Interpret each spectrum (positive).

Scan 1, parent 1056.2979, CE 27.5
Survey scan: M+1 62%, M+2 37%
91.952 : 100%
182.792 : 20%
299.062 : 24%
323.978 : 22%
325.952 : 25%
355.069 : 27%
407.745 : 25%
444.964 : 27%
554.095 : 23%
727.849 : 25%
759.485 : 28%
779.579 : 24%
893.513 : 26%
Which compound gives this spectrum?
No confident match or formula. tR 17.3 min.

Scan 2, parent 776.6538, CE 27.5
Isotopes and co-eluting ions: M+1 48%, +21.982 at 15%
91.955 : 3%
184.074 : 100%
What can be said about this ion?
[M+H]+ of PC O-36:0, C44H90NO7P (rule-based lipid annotation). tR 16.3 min.
Peak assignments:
m/z 184.074 C5H15NO4P+

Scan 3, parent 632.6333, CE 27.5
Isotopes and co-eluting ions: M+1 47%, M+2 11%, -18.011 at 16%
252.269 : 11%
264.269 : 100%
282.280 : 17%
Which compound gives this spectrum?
Cer 18:1;O2/24:0, C42H83NO3, [M+H-H2O]+; ceramide by its class-specific fragments. tR 16.9 min.
Peak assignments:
m/z 252.269 C17H34N+
m/z 264.269 C18H34N+
m/z 282.280 C18H36NO+

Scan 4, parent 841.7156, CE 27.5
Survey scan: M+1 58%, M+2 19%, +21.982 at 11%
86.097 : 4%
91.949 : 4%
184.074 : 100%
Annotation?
[M+H]+ of SM 44:2;O2, C49H97N2O6P (rule-based lipid annotation). tR 16.5 min.
Peak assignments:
m/z 86.097 C5H12N+
m/z 184.074 C5H15NO4P+

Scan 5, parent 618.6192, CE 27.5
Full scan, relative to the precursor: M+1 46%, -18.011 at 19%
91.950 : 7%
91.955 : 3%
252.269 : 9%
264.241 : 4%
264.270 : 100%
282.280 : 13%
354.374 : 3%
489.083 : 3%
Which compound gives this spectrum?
Fragments are those of a ceramide. Mass fits Cer 18:1;O2/23:0, C41H81NO3, as [M+H-H2O]+. tR 17.1 min.
Peak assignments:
m/z 252.269 C17H34N+
m/z 264.270 C18H34N+
m/z 282.280 C18H36NO+

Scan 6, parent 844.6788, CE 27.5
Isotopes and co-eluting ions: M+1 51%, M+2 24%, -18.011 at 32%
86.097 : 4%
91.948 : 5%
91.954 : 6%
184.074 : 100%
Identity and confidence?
Level 3: PC 40:1 | C48H94NO8P | [M+H]+. tR 16.5 min.
Peak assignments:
m/z 184.074 C5H15NO4P+

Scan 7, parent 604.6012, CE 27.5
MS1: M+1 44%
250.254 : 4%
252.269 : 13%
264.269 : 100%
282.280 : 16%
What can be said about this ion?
[M+H-H2O]+ of Cer 18:1;O2/22:0, C40H79NO3 (rule-based lipid annotation). tR 16.7 min.
Peak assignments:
m/z 250.254 C17H32N+
m/z 252.269 C17H34N+
m/z 264.269 C18H34N+
m/z 282.280 C18H36NO+

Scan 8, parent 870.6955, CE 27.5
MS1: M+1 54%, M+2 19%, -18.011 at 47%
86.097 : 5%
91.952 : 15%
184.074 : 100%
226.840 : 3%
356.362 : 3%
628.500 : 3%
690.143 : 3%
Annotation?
Fragments are those of a phosphatidylcholine. Mass fits PC 42:2, C50H96NO8P, as [M+H]+. tR 17.1 min.
Peak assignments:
m/z 86.097 C5H12N+
m/z 184.074 C5H15NO4P+

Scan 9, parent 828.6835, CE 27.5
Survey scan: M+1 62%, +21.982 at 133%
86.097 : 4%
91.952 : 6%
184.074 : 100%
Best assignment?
Lipid: PC O-40:2 (C48H94NO7P, [M+H]+). tR 16.6 min.
Peak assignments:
m/z 184.074 C5H15NO4P+

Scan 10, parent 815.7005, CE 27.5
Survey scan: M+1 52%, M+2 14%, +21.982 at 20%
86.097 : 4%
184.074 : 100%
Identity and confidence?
Lipid SM 42:1;O2 (C47H95N2O6P, [M+H]+); chains and positions are not fixed. tR 16.6 min.
Peak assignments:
m/z 184.074 C5H15NO4P+

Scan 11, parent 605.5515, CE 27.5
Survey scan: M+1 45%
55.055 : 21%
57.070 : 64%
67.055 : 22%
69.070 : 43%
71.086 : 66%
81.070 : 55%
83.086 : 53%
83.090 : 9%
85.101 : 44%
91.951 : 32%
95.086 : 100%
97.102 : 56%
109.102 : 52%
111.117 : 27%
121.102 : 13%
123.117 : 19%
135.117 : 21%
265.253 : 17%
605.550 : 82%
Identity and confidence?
Ion C39H73O4+, likely [M+H-H2O]+ of C39H74O5; structure open. tR 16.4 min.
Peak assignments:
m/z 55.055 C4H7+
m/z 57.070 C4H9+
m/z 67.055 C5H7+
m/z 69.070 C5H9+
m/z 71.086 C5H11+
m/z 81.070 C6H9+
m/z 83.086 C6H11+
m/z 85.101 C6H13+
m/z 95.086 C7H11+
m/z 97.102 C7H13+
m/z 109.102 C8H13+
m/z 111.117 C8H15+
m/z 121.102 C9H13+
m/z 123.117 C9H15+
m/z 135.117 C10H15+
m/z 265.253 C18H33O+
m/z 605.550 C39H73O4+ (precursor)

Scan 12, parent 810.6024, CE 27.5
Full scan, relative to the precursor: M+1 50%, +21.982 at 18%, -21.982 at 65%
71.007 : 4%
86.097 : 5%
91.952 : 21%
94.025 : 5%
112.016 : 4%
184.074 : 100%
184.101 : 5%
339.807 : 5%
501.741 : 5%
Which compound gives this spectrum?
Lipid: PC 38:4 (C46H84NO8P, [M+H]+). tR 17.2 min.
Peak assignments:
m/z 86.097 C5H12N+
m/z 112.016 CH7NO3P+
m/z 184.074 C5H15NO4P+

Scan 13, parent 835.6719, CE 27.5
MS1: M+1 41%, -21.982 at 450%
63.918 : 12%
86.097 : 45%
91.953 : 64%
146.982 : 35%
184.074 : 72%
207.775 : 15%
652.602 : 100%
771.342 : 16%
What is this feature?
Ion C47H93N2NaO6P+, likely [M+Na]+ of C47H93N2O6P; structure open. tR 16.1 min.
Peak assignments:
m/z 86.097 C5H12N+

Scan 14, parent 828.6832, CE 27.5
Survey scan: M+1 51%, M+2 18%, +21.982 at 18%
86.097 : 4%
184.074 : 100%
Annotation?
Level 3: PC O-40:2 | C48H94NO7P | [M+H]+. tR 17.0 min.
Peak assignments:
m/z 184.074 C5H15NO4P+

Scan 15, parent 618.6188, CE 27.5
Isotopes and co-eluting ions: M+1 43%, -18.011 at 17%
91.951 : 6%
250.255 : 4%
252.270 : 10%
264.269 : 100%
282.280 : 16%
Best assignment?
Head-group and chain ions give ceramide: Cer 18:1;O2/23:0, C41H81NO3, [M+H-H2O]+. tR 16.3 min.
Peak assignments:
m/z 250.255 C17H32N+
m/z 252.270 C17H34N+
m/z 264.269 C18H34N+
m/z 282.280 C18H36NO+

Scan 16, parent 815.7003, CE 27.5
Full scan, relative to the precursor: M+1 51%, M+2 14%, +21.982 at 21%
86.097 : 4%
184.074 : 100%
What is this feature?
Lipid SM 42:1;O2 (C47H95N2O6P, [M+H]+); chains and positions are not fixed. tR 17.0 min.
Peak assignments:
m/z 184.074 C5H15NO4P+

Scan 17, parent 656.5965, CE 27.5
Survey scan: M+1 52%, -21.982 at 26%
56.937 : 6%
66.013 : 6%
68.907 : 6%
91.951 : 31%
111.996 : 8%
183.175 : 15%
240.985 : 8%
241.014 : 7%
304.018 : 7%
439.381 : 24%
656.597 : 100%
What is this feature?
Not annotated. tR 16.3 min.

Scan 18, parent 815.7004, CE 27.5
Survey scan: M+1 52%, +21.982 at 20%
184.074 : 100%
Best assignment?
sphingomyelin; SM 42:1;O2; C47H95N2O6P; [M+H]+. Only the total of carbons and double bonds is known. tR 17.4 min.
Peak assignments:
m/z 184.074 C5H15NO4P+

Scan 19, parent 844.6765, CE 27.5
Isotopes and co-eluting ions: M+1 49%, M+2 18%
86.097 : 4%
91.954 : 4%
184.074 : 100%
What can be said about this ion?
[M+H]+ of PC 40:1, C48H94NO8P (rule-based lipid annotation). tR 16.9 min.
Peak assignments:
m/z 184.074 C5H15NO4P+

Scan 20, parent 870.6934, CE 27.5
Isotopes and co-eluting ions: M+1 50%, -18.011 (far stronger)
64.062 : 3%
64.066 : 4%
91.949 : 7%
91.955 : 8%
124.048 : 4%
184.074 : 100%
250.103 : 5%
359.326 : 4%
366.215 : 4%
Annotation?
phosphatidylcholine; PC 42:2; C50H96NO8P; [M+H]+. tR 16.6 min.
Peak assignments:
m/z 184.074 C5H15NO4P+

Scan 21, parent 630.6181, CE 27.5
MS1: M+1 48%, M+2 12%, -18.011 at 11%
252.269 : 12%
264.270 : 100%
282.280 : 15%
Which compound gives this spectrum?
Lipid: Cer 18:1;O2/24:1 (C42H81NO3, [M+H-H2O]+). tR 16.5 min.
Peak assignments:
m/z 252.269 C17H34N+
m/z 264.270 C18H34N+
m/z 282.280 C18H36NO+

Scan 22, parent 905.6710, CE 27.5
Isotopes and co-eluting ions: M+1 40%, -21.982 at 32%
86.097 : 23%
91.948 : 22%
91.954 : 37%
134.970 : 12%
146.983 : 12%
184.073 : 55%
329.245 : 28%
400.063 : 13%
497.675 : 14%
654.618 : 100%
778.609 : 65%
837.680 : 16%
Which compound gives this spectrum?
Unknown. tR 16.5 min.

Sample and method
Source: Mus musculus
Acquired on: Thermo Q Exactive Orbitrap
Run details: treatment: dimethyl fumarate; material: blood plasma; medium: control diet; sample source: Plasma; diet: ctrl; chromatography: Reversed phase; Thermo Acclaim C30 (150 x 2.1mm,3um)
Data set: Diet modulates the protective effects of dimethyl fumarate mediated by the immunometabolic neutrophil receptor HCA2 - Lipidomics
